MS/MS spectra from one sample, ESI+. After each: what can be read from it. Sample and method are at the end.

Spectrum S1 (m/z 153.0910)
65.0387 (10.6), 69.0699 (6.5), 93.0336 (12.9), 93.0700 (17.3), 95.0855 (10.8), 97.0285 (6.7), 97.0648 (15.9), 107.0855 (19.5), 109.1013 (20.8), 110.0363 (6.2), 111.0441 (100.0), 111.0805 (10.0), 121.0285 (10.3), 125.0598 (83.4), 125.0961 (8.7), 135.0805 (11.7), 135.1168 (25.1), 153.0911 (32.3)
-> Ion formula C9H13O2+; adduct and structure open. May be an in-source fragment. It comes off at 1100 s.
Assigned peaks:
- m/z 65.0387 C5H5+ (C4H8O2 lost)
- m/z 69.0699 C5H9+ (C4H4O2 lost)
- m/z 93.0336 C6H5O+ (C3H8O lost)
- m/z 93.0700 C7H9+ (C2H4O2 lost)
- m/z 95.0855 C7H11+ (C2H2O2 lost)
- m/z 97.0285 C5H5O2+ (C4H8 lost)
- m/z 97.0648 C6H9O+ (C3H4O lost)
- m/z 107.0855 C8H11+ (CH2O2 lost)
- m/z 109.1013 C8H13+ (CO2 lost)
- m/z 111.0441 C6H7O2+ (C3H6 lost)
- m/z 111.0805 C7H11O+ (C2H2O lost)
- m/z 125.0598 C7H9O2+ (C2H4 lost)
- m/z 125.0961 C8H13O+ (CO lost)
- m/z 135.0805 C9H11O+ (H2O lost)
- m/z 153.0911 C9H13O2+ precursor

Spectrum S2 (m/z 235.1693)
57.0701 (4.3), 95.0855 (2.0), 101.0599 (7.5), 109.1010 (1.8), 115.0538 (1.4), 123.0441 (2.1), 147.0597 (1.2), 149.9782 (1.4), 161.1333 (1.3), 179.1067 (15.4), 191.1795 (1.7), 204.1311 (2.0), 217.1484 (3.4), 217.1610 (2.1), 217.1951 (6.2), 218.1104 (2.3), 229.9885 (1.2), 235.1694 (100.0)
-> Likely formula C15H22O2 ([M+H]+, ion C15H23O2+). It comes off at 1105 s.
Assigned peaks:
- m/z 57.0701 C4H9+
- m/z 95.0855 C7H11+
- m/z 101.0599 C5H9O2+
- m/z 109.1010 C8H13+
- m/z 115.0538 C9H7+
- m/z 123.0441 C7H7O2+
- m/z 161.1333 C12H17+ (C3H6O2 lost)
- m/z 179.1067 C11H15O2+ (C4H8 lost)
- m/z 191.1795 C14H23+ (CO2 lost)
- m/z 235.1694 C15H23O2+ precursor
Candidates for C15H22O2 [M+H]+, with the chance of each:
- 3,5-Ditert-butyl-4-hydroxybenzaldehyde, CC(C)(C)c1cc(C=O)cc(C(C)(C)C)c1O 0.36
- 3,5-Di-tert-butylsalicylaldehyde, CC(C)(C)c1cc(C=O)c(O)c(C(C)(C)C)c1 0.07
- other 0.57

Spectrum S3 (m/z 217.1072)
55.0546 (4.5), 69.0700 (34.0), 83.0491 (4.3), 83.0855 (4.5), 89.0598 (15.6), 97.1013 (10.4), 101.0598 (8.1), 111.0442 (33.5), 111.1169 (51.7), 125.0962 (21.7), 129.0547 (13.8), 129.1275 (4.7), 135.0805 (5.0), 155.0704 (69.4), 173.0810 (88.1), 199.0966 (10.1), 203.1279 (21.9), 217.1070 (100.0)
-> Best ion formula, uncertain: C10H17O5+. It comes off at 1110 s.
Assigned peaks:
- m/z 55.0546 C4H7+
- m/z 69.0700 C5H9+
- m/z 83.0491 C5H7O+
- m/z 83.0855 C6H11+
- m/z 89.0598 C4H9O2+
- m/z 97.1013 C7H13+
- m/z 101.0598 C5H9O2+
- m/z 111.0442 C6H7O2+
- m/z 111.1169 C8H15+
- m/z 125.0962 C8H13O+ (C2H4O4 lost)
- m/z 129.0547 C6H9O3+ (C4H8O2 lost)
- m/z 129.1275 C8H17O+ (C2O4 lost)
- m/z 135.0805 C9H11O+ (CH6O4 lost)
- m/z 155.0704 C8H11O3+ (C2H6O2 lost)
- m/z 173.0810 C8H13O4+ (C2H4O lost)
- m/z 199.0966 C10H15O4+ (H2O lost)
- m/z 217.1070 C10H17O5+ precursor

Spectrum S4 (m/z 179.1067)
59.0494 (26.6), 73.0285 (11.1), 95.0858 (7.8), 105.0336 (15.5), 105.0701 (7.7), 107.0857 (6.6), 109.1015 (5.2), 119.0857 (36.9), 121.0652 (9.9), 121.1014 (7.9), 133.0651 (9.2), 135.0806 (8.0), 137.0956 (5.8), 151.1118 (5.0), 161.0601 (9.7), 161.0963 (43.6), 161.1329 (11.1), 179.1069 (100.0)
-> Ion formula C11H15O2+; adduct and structure open. It comes off at 1110 s.
Assigned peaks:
- m/z 59.0494 C3H7O+
- m/z 73.0285 C3H5O2+
- m/z 95.0858 C7H11+ (C4H4O2 lost)
- m/z 105.0336 C7H5O+ (C4H10O lost)
- m/z 105.0701 C8H9+ (C3H6O2 lost)
- m/z 107.0857 C8H11+ (C3H4O2 lost)
- m/z 109.1015 C8H13+ (C3H2O2 lost)
- m/z 119.0857 C9H11+ (C2H4O2 lost)
- m/z 121.0652 C8H9O+ (C3H6O lost)
- m/z 121.1014 C9H13+ (C2H2O2 lost)
- m/z 133.0651 C9H9O+ (C2H6O lost)
- m/z 135.0806 C9H11O+ (C2H4O lost)
- m/z 137.0956 C9H13O+ (C2H2O lost)
- m/z 151.1118 C10H15O+ (CO lost)
- m/z 161.0963 C11H13O+ (H2O lost)
- m/z 179.1069 C11H15O2+ precursor

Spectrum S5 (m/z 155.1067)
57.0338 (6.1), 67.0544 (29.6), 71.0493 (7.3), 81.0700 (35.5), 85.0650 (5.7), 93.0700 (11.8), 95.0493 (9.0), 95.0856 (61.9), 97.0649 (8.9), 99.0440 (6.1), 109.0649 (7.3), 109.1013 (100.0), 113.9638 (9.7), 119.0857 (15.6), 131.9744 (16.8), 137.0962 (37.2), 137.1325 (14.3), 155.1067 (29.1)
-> Ion formula C9H15O2+; adduct and structure open. It comes off at 1111 s.
Assigned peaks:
- m/z 57.0338 C3H5O+ (C6H10O lost)
- m/z 67.0544 C5H7+ (C4H8O2 lost)
- m/z 71.0493 C4H7O+ (C5H8O lost)
- m/z 81.0700 C6H9+ (C3H6O2 lost)
- m/z 85.0650 C5H9O+ (C4H6O lost)
- m/z 93.0700 C7H9+ (C2H6O2 lost)
- m/z 95.0493 C6H7O+ (C3H8O lost)
- m/z 95.0856 C7H11+ (C2H4O2 lost)
- m/z 97.0649 C6H9O+ (C3H6O lost)
- m/z 99.0440 C5H7O2+ (C4H8 lost)
- m/z 109.0649 C7H9O+ (C2H6O lost)
- m/z 109.1013 C8H13+ (CH2O2 lost)
- m/z 119.0857 C9H11+ (2 H2O lost)
- m/z 137.0962 C9H13O+ (H2O lost)
- m/z 155.1067 C9H15O2+ precursor

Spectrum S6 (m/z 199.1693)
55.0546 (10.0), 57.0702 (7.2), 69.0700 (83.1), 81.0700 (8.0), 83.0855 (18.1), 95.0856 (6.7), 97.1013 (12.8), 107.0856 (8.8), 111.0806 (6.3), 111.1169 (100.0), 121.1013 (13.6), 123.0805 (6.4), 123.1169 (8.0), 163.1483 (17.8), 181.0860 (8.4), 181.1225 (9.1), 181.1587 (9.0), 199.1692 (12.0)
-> Ion formula C12H23O2+; adduct and structure open. It comes off at 1111 s.
Assigned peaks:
- m/z 55.0546 C4H7+
- m/z 57.0702 C4H9+
- m/z 69.0700 C5H9+
- m/z 81.0700 C6H9+
- m/z 83.0855 C6H11+
- m/z 95.0856 C7H11+
- m/z 97.1013 C7H13+
- m/z 107.0856 C8H11+ (C4H12O2 lost)
- m/z 111.0806 C7H11O+ (C5H12O lost)
- m/z 111.1169 C8H15+ (C4H8O2 lost)
- m/z 121.1013 C9H13+ (C3H10O2 lost)
- m/z 123.1169 C9H15+ (C3H8O2 lost)
- m/z 163.1483 C12H19+ (2 H2O lost)
- m/z 181.1587 C12H21O+ (H2O lost)
- m/z 199.1692 C12H23O2+ precursor

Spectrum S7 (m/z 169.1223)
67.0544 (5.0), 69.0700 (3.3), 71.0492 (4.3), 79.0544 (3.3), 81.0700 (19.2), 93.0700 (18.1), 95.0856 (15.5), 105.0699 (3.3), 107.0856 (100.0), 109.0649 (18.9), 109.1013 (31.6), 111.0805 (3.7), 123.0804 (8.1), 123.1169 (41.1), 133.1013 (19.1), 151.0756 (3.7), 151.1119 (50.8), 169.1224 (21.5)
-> Likely formula C10H16O2 ([M+H]+, ion C10H17O2+). It comes off at 1113 s.
Assigned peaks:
- m/z 67.0544 C5H7+
- m/z 71.0492 C4H7O+ (C6H10O lost)
- m/z 81.0700 C6H9+ (C4H8O2 lost)
- m/z 93.0700 C7H9+ (C3H8O2 lost)
- m/z 95.0856 C7H11+ (C3H6O2 lost)
- m/z 107.0856 C8H11+ (C2H6O2 lost)
- m/z 109.0649 C7H9O+ (C3H8O lost)
- m/z 109.1013 C8H13+ (C2H4O2 lost)
- m/z 123.0804 C8H11O+ (C2H6O lost)
- m/z 123.1169 C9H15+ (CH2O2 lost)
- m/z 133.1013 C10H13+ (2 H2O lost)
- m/z 151.1119 C10H15O+ (H2O lost)
- m/z 169.1224 C10H17O2+ precursor

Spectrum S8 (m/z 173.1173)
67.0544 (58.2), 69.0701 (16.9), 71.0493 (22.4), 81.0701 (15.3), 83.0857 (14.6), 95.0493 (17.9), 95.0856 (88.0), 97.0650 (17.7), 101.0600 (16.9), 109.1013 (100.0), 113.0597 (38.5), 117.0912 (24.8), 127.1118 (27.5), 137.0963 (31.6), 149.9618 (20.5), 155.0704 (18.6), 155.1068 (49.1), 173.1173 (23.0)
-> Likely formula C9H16O3 ([M+H]+, ion C9H17O3+). It comes off at 1114 s.
Assigned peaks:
- m/z 67.0544 C5H7+
- m/z 69.0701 C5H9+
- m/z 71.0493 C4H7O+
- m/z 81.0701 C6H9+ (C3H8O3 lost)
- m/z 83.0857 C6H11+ (C3H6O3 lost)
- m/z 95.0493 C6H7O+ (C3H10O2 lost)
- m/z 95.0856 C7H11+ (C2H6O3 lost)
- m/z 97.0650 C6H9O+ (C3H8O2 lost)
- m/z 101.0600 C5H9O2+ (C4H8O lost)
- m/z 109.1013 C8H13+ (CH2O2 + H2O lost)
- m/z 113.0597 C6H9O2+ (C3H8O lost)
- m/z 117.0912 C6H13O2+ (C3H4O lost)
- m/z 127.1118 C8H15O+ (CH2O2 lost)
- m/z 137.0963 C9H13O+ (2 H2O lost)
- m/z 155.1068 C9H15O2+ (H2O lost)
- m/z 173.1173 C9H17O3+ precursor

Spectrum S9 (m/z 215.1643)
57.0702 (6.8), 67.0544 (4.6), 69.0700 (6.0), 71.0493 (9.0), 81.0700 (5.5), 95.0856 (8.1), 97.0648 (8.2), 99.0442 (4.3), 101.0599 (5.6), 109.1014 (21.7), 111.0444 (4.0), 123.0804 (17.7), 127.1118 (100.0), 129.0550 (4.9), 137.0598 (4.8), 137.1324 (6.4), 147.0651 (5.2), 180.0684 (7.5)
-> Likely formula C12H22O3 ([M+H]+, ion C12H23O3+). It comes off at 1117 s.
Assigned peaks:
- m/z 57.0702 C4H9+
- m/z 67.0544 C5H7+
- m/z 69.0700 C5H9+
- m/z 71.0493 C4H7O+
- m/z 81.0700 C6H9+
- m/z 95.0856 C7H11+
- m/z 97.0648 C6H9O+
- m/z 99.0442 C5H7O2+
- m/z 101.0599 C5H9O2+
- m/z 109.1014 C8H13+
- m/z 111.0444 C6H7O2+
- m/z 127.1118 C8H15O+ (C4H8O2 lost)
- m/z 129.0550 C6H9O3+ (C6H14 lost)
- m/z 137.1324 C10H17+ (C2H6O3 lost)

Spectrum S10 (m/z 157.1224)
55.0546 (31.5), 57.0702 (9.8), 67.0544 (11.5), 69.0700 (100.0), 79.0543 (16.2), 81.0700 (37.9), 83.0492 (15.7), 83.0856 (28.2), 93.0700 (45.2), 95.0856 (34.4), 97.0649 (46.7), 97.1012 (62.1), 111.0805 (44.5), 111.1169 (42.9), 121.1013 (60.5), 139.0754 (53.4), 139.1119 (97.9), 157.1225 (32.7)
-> Likely formula C9H16O2 ([M+H]+, ion C9H17O2+). It comes off at 1119 s.
Assigned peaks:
- m/z 55.0546 C4H7+
- m/z 57.0702 C4H9+
- m/z 67.0544 C5H7+ (C4H10O2 lost)
- m/z 69.0700 C5H9+ (C4H8O2 lost)
- m/z 79.0543 C6H7+ (C3H10O2 lost)
- m/z 81.0700 C6H9+ (C3H8O2 lost)
- m/z 83.0492 C5H7O+ (C4H10O lost)
- m/z 83.0856 C6H11+ (C3H6O2 lost)
- m/z 93.0700 C7H9+ (C2H8O2 lost)
- m/z 95.0856 C7H11+ (C2H6O2 lost)
- m/z 97.0649 C6H9O+ (C3H8O lost)
- m/z 97.1012 C7H13+ (C2H4O2 lost)
- m/z 111.0805 C7H11O+ (C2H6O lost)
- m/z 111.1169 C8H15+ (CH2O2 lost)
- m/z 121.1013 C9H13+ (2 H2O lost)
- m/z 139.1119 C9H15O+ (H2O lost)
- m/z 157.1225 C9H17O2+ precursor

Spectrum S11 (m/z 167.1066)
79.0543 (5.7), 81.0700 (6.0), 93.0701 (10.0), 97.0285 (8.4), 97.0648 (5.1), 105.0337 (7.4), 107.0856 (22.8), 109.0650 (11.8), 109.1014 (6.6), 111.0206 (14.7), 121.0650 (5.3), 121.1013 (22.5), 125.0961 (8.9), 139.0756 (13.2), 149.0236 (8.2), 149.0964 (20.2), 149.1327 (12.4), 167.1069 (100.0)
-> Ion formula C10H15O2+; adduct and structure open. May be an in-source fragment. It comes off at 1120 s.
Assigned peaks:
- m/z 79.0543 C6H7+ (C4H8O2 lost)
- m/z 81.0700 C6H9+ (C4H6O2 lost)
- m/z 93.0701 C7H9+ (C3H6O2 lost)
- m/z 97.0285 C5H5O2+ (C5H10 lost)
- m/z 97.0648 C6H9O+ (C4H6O lost)
- m/z 105.0337 C7H5O+ (C3H10O lost)
- m/z 107.0856 C8H11+ (C2H4O2 lost)
- m/z 109.0650 C7H9O+ (C3H6O lost)
- m/z 109.1014 C8H13+ (C2H2O2 lost)
- m/z 121.0650 C8H9O+ (C2H6O lost)
- m/z 121.1013 C9H13+ (CH2O2 lost)
- m/z 125.0961 C8H13O+ (C2H2O lost)
- m/z 139.0756 C8H11O2+ (C2H4 lost)
- m/z 149.0964 C10H13O+ (H2O lost)
- m/z 167.1069 C10H15O2+ precursor

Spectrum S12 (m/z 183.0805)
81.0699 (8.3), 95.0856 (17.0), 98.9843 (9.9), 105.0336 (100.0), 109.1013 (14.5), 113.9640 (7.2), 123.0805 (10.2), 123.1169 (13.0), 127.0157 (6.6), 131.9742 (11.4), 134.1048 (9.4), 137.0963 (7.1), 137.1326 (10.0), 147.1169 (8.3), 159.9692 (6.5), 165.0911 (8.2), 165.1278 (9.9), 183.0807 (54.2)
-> Likely formula C13H10O ([M+H]+, ion C13H11O+). It comes off at 1121 s.
Assigned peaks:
- m/z 105.0336 C7H5O+ (C6H6 lost)
- m/z 183.0807 C13H11O+ precursor
Candidates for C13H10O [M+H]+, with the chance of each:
- Benzophenone, O=C(c1ccccc1)c1ccccc1 0.36
- other 0.64

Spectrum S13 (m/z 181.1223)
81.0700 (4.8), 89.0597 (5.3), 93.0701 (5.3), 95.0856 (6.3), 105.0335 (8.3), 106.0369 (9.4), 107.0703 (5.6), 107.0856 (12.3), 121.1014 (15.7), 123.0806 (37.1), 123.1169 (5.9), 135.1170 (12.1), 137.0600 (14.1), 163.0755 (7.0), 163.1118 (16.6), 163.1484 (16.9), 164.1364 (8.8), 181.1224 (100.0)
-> Ion formula C11H17O2+; adduct and structure open. It comes off at 1122 s.
Assigned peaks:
- m/z 81.0700 C6H9+
- m/z 93.0701 C7H9+ (C4H8O2 lost)
- m/z 95.0856 C7H11+ (C4H6O2 lost)
- m/z 107.0856 C8H11+ (C3H6O2 lost)
- m/z 121.1014 C9H13+ (C2H4O2 lost)
- m/z 123.0806 C8H11O+ (C3H6O lost)
- m/z 123.1169 C9H15+ (C2H2O2 lost)
- m/z 135.1170 C10H15+ (CH2O2 lost)
- m/z 137.0600 C8H9O2+ (C3H8 lost)
- m/z 163.1118 C11H15O+ (H2O lost)
- m/z 181.1224 C11H17O2+ precursor
Candidates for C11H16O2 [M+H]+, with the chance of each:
- Dihydroactinidiolide, CC1(C)CCCC2(C)OC(=O)C=C12 0.09
- CC1=C(C)C2(C)CC(=O)OC2(C)C1 0.04
- other 0.87

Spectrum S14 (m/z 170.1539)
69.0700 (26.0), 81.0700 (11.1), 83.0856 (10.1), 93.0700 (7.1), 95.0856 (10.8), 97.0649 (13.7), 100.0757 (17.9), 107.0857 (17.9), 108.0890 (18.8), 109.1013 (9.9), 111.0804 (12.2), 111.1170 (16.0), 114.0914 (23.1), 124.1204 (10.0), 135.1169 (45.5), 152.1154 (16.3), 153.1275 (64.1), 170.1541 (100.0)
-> Ion formula C10H20NO+; adduct and structure open. It comes off at 1124 s.
Assigned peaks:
- m/z 69.0700 C5H9+
- m/z 81.0700 C6H9+ (C4H11NO lost)
- m/z 83.0856 C6H11+ (C4H9NO lost)
- m/z 93.0700 C7H9+ (C3H11NO lost)
- m/z 95.0856 C7H11+ (C3H9NO lost)
- m/z 97.0649 C6H9O+ (C4H11N lost)
- m/z 100.0757 C5H10NO+ (C5H10 lost)
- m/z 107.0857 C8H11+ (C2H9NO lost)
- m/z 109.1013 C8H13+ (C2H7NO lost)
- m/z 111.0804 C7H11O+ (C3H9N lost)
- m/z 111.1170 C8H15+ (C2H5NO lost)
- m/z 114.0914 C6H12NO+ (C4H8 lost)
- m/z 135.1169 C10H15+ (H2O + NH3 lost)
- m/z 153.1275 C10H17O+ (NH3 lost)
- m/z 170.1541 C10H20NO+ precursor

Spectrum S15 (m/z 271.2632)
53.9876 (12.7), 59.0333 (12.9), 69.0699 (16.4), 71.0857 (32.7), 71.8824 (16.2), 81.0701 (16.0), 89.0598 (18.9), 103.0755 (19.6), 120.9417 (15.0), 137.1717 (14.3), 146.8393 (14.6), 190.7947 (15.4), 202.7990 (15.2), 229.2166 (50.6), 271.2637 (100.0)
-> Likely formula C17H34O2 ([M+H]+, ion C17H35O2+). It comes off at 1126 s.
Assigned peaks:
- m/z 69.0699 C5H9+
- m/z 71.0857 C5H11+
- m/z 81.0701 C6H9+
- m/z 103.0755 C5H11O2+
- m/z 229.2166 C14H29O2+ (C3H6 lost)
- m/z 271.2637 C17H35O2+ precursor
Candidates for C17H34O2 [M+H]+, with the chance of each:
- Isopropyl myristate, CCCCCCCCCCCCCC(=O)OC(C)C 0.36
- other 0.64

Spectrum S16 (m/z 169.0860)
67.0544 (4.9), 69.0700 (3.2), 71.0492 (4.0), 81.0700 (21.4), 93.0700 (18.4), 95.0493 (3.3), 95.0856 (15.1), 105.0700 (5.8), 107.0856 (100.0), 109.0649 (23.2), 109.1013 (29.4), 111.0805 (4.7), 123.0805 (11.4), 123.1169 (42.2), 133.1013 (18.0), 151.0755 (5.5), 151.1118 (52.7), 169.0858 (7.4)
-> Likely formula C9H12O3 ([M+H]+, ion C9H13O3+). It comes off at 1126 s.
Assigned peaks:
- m/z 67.0544 C5H7+
- m/z 71.0492 C4H7O+ (C5H6O2 lost)
- m/z 81.0700 C6H9+ (C3H4O3 lost)
- m/z 93.0700 C7H9+ (C2H4O3 lost)
- m/z 95.0856 C7H11+ (C2H2O3 lost)
- m/z 105.0700 C8H9+ (CH2O2 + H2O lost)
- m/z 107.0856 C8H11+ (CH2O3 lost)
- m/z 109.0649 C7H9O+ (C2H4O2 lost)
- m/z 111.0805 C7H11O+ (C2H2O2 lost)
- m/z 123.0805 C8H11O+ (CH2O2 lost)
- m/z 151.0755 C9H11O2+ (H2O lost)
- m/z 169.0858 C9H13O3+ precursor

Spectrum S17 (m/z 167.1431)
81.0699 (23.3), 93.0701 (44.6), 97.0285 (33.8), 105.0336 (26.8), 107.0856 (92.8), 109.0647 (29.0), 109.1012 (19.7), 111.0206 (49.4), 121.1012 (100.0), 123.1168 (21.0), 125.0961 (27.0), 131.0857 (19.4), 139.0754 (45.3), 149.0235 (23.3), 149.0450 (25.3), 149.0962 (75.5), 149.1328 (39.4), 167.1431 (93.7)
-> Ion formula C11H19O+; adduct and structure open. It comes off at 1127 s.
Assigned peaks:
- m/z 81.0699 C6H9+ (C5H10O lost)
- m/z 93.0701 C7H9+ (C4H10O lost)
- m/z 107.0856 C8H11+ (C3H8O lost)
- m/z 109.0647 C7H9O+ (C4H10 lost)
- m/z 109.1012 C8H13+ (C3H6O lost)
- m/z 121.1012 C9H13+ (C2H6O lost)
- m/z 123.1168 C9H15+ (C2H4O lost)
- m/z 125.0961 C8H13O+ (C3H6 lost)
- m/z 149.1328 C11H17+ (H2O lost)
- m/z 167.1431 C11H19O+ precursor

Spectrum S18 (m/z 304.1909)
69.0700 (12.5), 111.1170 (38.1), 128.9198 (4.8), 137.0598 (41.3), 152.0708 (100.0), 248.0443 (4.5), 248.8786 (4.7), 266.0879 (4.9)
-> Ion formula C18H26NO3+; adduct and structure open. It comes off at 1130 s.
Assigned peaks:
- m/z 69.0700 C5H9+
- m/z 111.1170 C8H15+
- m/z 137.0598 C8H9O2+
- m/z 152.0708 C8H10NO2+

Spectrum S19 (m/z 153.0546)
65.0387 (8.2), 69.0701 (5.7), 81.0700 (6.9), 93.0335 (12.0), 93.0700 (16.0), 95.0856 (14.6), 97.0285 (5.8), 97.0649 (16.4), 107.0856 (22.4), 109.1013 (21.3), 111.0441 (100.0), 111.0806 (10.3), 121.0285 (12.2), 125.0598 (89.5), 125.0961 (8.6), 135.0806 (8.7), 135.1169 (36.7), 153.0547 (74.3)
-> Ion formula C8H9O3+; adduct and structure open. It comes off at 1130 s.
Assigned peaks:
- m/z 65.0387 C5H5+ (C3H4O3 lost)
- m/z 69.0701 C5H9+ (C3O3 lost)
- m/z 81.0700 C6H9+ (C2O3 lost)
- m/z 93.0335 C6H5O+ (C2H4O2 lost)
- m/z 97.0285 C5H5O2+ (C3H4O lost)
- m/z 97.0649 C6H9O+ (C2O2 lost)
- m/z 111.0441 C6H7O2+ (C2H2O lost)
- m/z 121.0285 C7H5O2+ (CH4O lost)
- m/z 125.0598 C7H9O2+ (CO lost)
- m/z 153.0547 C8H9O3+ precursor

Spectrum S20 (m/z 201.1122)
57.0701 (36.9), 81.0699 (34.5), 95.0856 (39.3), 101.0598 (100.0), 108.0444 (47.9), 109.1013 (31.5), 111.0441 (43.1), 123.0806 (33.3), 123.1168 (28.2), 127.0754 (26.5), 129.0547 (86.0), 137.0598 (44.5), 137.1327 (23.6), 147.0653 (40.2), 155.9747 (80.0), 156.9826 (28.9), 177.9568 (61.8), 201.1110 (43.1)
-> Ion formula C10H17O4+; adduct and structure open. It comes off at 1132 s.
Assigned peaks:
- m/z 57.0701 C4H9+
- m/z 81.0699 C6H9+
- m/z 95.0856 C7H11+
- m/z 101.0598 C5H9O2+
- m/z 109.1013 C8H13+ (C2H4O4 lost)
- m/z 111.0441 C6H7O2+ (C4H10O2 lost)
- m/z 123.0806 C8H11O+ (C2H6O3 lost)
- m/z 123.1168 C9H15+ (CH2O4 lost)
- m/z 127.0754 C7H11O2+ (C3H6O2 lost)
- m/z 129.0547 C6H9O3+ (C4H8O lost)
- m/z 137.0598 C8H9O2+ (C2H8O2 lost)
- m/z 147.0653 C6H11O4+ (C4H6 lost)
- m/z 201.1110 C10H17O4+ precursor

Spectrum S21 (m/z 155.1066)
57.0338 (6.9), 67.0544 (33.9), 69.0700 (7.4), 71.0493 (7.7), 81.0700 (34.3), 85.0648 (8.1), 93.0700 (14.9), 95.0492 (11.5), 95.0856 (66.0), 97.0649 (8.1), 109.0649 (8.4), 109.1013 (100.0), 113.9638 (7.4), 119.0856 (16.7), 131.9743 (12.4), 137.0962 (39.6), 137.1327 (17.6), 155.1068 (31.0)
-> Ion formula C9H15O2+; adduct and structure open. It comes off at 1133 s.
Assigned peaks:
- m/z 57.0338 C3H5O+ (C6H10O lost)
- m/z 67.0544 C5H7+ (C4H8O2 lost)
- m/z 69.0700 C5H9+ (C4H6O2 lost)
- m/z 71.0493 C4H7O+ (C5H8O lost)
- m/z 81.0700 C6H9+ (C3H6O2 lost)
- m/z 85.0648 C5H9O+ (C4H6O lost)
- m/z 93.0700 C7H9+ (C2H6O2 lost)
- m/z 95.0492 C6H7O+ (C3H8O lost)
- m/z 95.0856 C7H11+ (C2H4O2 lost)
- m/z 97.0649 C6H9O+ (C3H6O lost)
- m/z 109.0649 C7H9O+ (C2H6O lost)
- m/z 109.1013 C8H13+ (CH2O2 lost)
- m/z 119.0856 C9H11+ (2 H2O lost)
- m/z 137.0962 C9H13O+ (H2O lost)
- m/z 155.1068 C9H15O2+ precursor

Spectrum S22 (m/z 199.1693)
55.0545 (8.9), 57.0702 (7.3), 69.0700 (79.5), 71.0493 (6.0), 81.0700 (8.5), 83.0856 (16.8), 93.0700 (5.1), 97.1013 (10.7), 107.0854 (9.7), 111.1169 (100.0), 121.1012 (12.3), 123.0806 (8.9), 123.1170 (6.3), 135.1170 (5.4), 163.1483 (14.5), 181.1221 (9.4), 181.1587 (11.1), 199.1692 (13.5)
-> Likely formula C12H22O2 ([M+H]+, ion C12H23O2+). It comes off at 1133 s.
Assigned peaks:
- m/z 55.0545 C4H7+
- m/z 57.0702 C4H9+
- m/z 69.0700 C5H9+
- m/z 71.0493 C4H7O+
- m/z 81.0700 C6H9+
- m/z 83.0856 C6H11+
- m/z 93.0700 C7H9+
- m/z 97.1013 C7H13+
- m/z 107.0854 C8H11+ (C4H12O2 lost)
- m/z 111.1169 C8H15+ (C4H8O2 lost)
- m/z 121.1012 C9H13+ (C3H10O2 lost)
- m/z 123.1170 C9H15+ (C3H8O2 lost)
- m/z 135.1170 C10H15+ (C2H8O2 lost)
- m/z 163.1483 C12H19+ (2 H2O lost)
- m/z 181.1587 C12H21O+ (H2O lost)
- m/z 199.1692 C12H23O2+ precursor

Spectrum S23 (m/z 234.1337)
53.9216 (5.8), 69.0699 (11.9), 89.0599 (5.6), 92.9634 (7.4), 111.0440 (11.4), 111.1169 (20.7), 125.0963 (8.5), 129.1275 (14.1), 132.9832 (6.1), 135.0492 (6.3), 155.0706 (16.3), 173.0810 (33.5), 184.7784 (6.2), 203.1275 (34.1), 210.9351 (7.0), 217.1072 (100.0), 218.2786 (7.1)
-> Likely formula C10H16O5 ([M+NH4]+, ion C10H20NO5+). It comes off at 1133 s.
Assigned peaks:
- m/z 69.0699 C5H9+
- m/z 89.0599 C4H9O2+
- m/z 111.0440 C6H7O2+
- m/z 111.1169 C8H15+
- m/z 125.0963 C8H13O+
- m/z 129.1275 C8H17O+
- m/z 155.0706 C8H11O3+ (C2H9NO2 lost)
- m/z 173.0810 C8H13O4+ (C2H7NO lost)
- m/z 217.1072 C10H17O5+ (NH3 lost)
Candidates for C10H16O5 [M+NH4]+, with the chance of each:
- Lactone G (AA-DEG), O=C1CCCCC(=O)OCCOCCO1 0.12
- CC1OC2OC3C(C)OC(C)OC3C2O1 0.05
- 1,2,3-trioxacyclotridecane-4,13-dione, O=C1CCCCCCCCC(=O)OOO1 0.04
- CC1OC2OC(C)C3OC(C)OC3C2O1 0.04
- other 0.75

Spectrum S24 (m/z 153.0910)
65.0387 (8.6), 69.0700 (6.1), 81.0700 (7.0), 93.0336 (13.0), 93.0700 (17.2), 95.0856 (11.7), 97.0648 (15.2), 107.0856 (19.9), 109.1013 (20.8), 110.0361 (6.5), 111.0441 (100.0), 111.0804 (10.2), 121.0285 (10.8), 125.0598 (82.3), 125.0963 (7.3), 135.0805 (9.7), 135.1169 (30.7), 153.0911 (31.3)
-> Ion formula C9H13O2+; adduct and structure open. It comes off at 1134 s.
Assigned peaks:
- m/z 65.0387 C5H5+ (C4H8O2 lost)
- m/z 69.0700 C5H9+ (C4H4O2 lost)
- m/z 81.0700 C6H9+ (C3H4O2 lost)
- m/z 93.0336 C6H5O+ (C3H8O lost)
- m/z 93.0700 C7H9+ (C2H4O2 lost)
- m/z 95.0856 C7H11+ (C2H2O2 lost)
- m/z 97.0648 C6H9O+ (C3H4O lost)
- m/z 107.0856 C8H11+ (CH2O2 lost)
- m/z 109.1013 C8H13+ (CO2 lost)
- m/z 111.0441 C6H7O2+ (C3H6 lost)
- m/z 111.0804 C7H11O+ (C2H2O lost)
- m/z 125.0598 C7H9O2+ (C2H4 lost)
- m/z 125.0963 C8H13O+ (CO lost)
- m/z 135.0805 C9H11O+ (H2O lost)
- m/z 153.0911 C9H13O2+ precursor

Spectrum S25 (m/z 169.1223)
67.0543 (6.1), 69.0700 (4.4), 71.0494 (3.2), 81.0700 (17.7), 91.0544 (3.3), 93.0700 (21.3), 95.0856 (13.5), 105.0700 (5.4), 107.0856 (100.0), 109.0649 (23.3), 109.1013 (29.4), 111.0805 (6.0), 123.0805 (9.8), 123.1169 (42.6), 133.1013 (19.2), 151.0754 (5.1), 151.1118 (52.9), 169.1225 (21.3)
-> Likely formula C10H16O2 ([M+H]+, ion C10H17O2+). It comes off at 1135 s.
Assigned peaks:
- m/z 67.0543 C5H7+
- m/z 69.0700 C5H9+
- m/z 81.0700 C6H9+ (C4H8O2 lost)
- m/z 93.0700 C7H9+ (C3H8O2 lost)
- m/z 95.0856 C7H11+ (C3H6O2 lost)
- m/z 105.0700 C8H9+ (C2H8O2 lost)
- m/z 107.0856 C8H11+ (C2H6O2 lost)
- m/z 109.0649 C7H9O+ (C3H8O lost)
- m/z 109.1013 C8H13+ (C2H4O2 lost)
- m/z 111.0805 C7H11O+ (C3H6O lost)
- m/z 123.0805 C8H11O+ (C2H6O lost)
- m/z 123.1169 C9H15+ (CH2O2 lost)
- m/z 133.1013 C10H13+ (2 H2O lost)
- m/z 151.1118 C10H15O+ (H2O lost)
- m/z 169.1225 C10H17O2+ precursor

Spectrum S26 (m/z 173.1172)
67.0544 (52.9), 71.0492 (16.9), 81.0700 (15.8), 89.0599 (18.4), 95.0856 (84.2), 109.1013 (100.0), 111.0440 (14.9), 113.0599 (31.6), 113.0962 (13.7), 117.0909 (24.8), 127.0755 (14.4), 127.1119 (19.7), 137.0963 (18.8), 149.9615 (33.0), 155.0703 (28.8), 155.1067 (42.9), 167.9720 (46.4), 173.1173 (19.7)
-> Ion formula C9H17O3+; adduct and structure open. It comes off at 1135 s.
Assigned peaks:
- m/z 67.0544 C5H7+
- m/z 71.0492 C4H7O+
- m/z 81.0700 C6H9+ (C3H8O3 lost)
- m/z 89.0599 C4H9O2+ (C5H8O lost)
- m/z 95.0856 C7H11+ (C2H6O3 lost)
- m/z 109.1013 C8H13+ (CH2O2 + H2O lost)
- m/z 111.0440 C6H7O2+ (C3H10O lost)
- m/z 113.0599 C6H9O2+ (C3H8O lost)
- m/z 113.0962 C7H13O+ (C2H4O2 lost)
- m/z 117.0909 C6H13O2+ (C3H4O lost)
- m/z 127.0755 C7H11O2+ (C2H6O lost)
- m/z 127.1119 C8H15O+ (CH2O2 lost)
- m/z 137.0963 C9H13O+ (2 H2O lost)
- m/z 155.1067 C9H15O2+ (H2O lost)
- m/z 173.1173 C9H17O3+ precursor

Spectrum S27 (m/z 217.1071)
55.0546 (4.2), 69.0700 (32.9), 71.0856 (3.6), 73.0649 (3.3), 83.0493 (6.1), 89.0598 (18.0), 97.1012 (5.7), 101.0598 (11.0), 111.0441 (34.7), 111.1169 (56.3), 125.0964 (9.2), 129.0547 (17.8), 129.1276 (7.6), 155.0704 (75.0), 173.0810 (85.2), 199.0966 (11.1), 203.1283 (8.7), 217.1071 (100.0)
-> Best ion formula, uncertain: C10H17O5+. It comes off at 1136 s.
Assigned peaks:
- m/z 55.0546 C4H7+
- m/z 69.0700 C5H9+
- m/z 71.0856 C5H11+
- m/z 83.0493 C5H7O+
- m/z 89.0598 C4H9O2+
- m/z 97.1012 C7H13+
- m/z 101.0598 C5H9O2+
- m/z 111.0441 C6H7O2+
- m/z 111.1169 C8H15+
- m/z 125.0964 C8H13O+ (C2H4O4 lost)
- m/z 129.0547 C6H9O3+ (C4H8O2 lost)
- m/z 129.1276 C8H17O+ (C2O4 lost)
- m/z 155.0704 C8H11O3+ (C2H6O2 lost)
- m/z 173.0810 C8H13O4+ (C2H4O lost)
- m/z 199.0966 C10H15O4+ (H2O lost)
- m/z 217.1071 C10H17O5+ precursor

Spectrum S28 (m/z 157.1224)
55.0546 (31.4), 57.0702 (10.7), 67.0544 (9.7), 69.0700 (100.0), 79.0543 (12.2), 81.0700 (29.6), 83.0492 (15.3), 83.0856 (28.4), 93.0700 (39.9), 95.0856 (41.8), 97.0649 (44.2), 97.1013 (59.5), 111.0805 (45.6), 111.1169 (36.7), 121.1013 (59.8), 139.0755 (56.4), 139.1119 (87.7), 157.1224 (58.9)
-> Ion formula C9H17O2+; adduct and structure open. Class: Lactones. It comes off at 1140 s.
Assigned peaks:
- m/z 55.0546 C4H7+
- m/z 57.0702 C4H9+
- m/z 67.0544 C5H7+ (C4H10O2 lost)
- m/z 69.0700 C5H9+ (C4H8O2 lost)
- m/z 79.0543 C6H7+ (C3H10O2 lost)
- m/z 81.0700 C6H9+ (C3H8O2 lost)
- m/z 83.0492 C5H7O+ (C4H10O lost)
- m/z 83.0856 C6H11+ (C3H6O2 lost)
- m/z 93.0700 C7H9+ (C2H8O2 lost)
- m/z 95.0856 C7H11+ (C2H6O2 lost)
- m/z 97.0649 C6H9O+ (C3H8O lost)
- m/z 97.1013 C7H13+ (C2H4O2 lost)
- m/z 111.0805 C7H11O+ (C2H6O lost)
- m/z 111.1169 C8H15+ (CH2O2 lost)
- m/z 121.1013 C9H13+ (2 H2O lost)
- m/z 139.1119 C9H15O+ (H2O lost)
- m/z 157.1224 C9H17O2+ precursor

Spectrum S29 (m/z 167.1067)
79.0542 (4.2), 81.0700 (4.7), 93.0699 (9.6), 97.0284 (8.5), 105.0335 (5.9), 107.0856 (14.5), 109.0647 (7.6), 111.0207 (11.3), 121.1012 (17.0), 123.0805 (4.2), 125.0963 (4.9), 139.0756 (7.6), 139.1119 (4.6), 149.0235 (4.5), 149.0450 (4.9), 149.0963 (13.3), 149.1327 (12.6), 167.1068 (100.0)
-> Ion formula C10H15O2+; adduct and structure open. May be an in-source fragment. It comes off at 1142 s.
Assigned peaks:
- m/z 79.0542 C6H7+ (C4H8O2 lost)
- m/z 81.0700 C6H9+ (C4H6O2 lost)
- m/z 93.0699 C7H9+ (C3H6O2 lost)
- m/z 97.0284 C5H5O2+ (C5H10 lost)
- m/z 105.0335 C7H5O+ (C3H10O lost)
- m/z 107.0856 C8H11+ (C2H4O2 lost)
- m/z 109.0647 C7H9O+ (C3H6O lost)
- m/z 121.1012 C9H13+ (CH2O2 lost)
- m/z 123.0805 C8H11O+ (C2H4O lost)
- m/z 125.0963 C8H13O+ (C2H2O lost)
- m/z 139.0756 C8H11O2+ (C2H4 lost)
- m/z 139.1119 C9H15O+ (CO lost)
- m/z 149.0963 C10H13O+ (H2O lost)
- m/z 167.1068 C10H15O2+ precursor

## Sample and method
Run type: pooled QC
Method: laboratory 24
Title: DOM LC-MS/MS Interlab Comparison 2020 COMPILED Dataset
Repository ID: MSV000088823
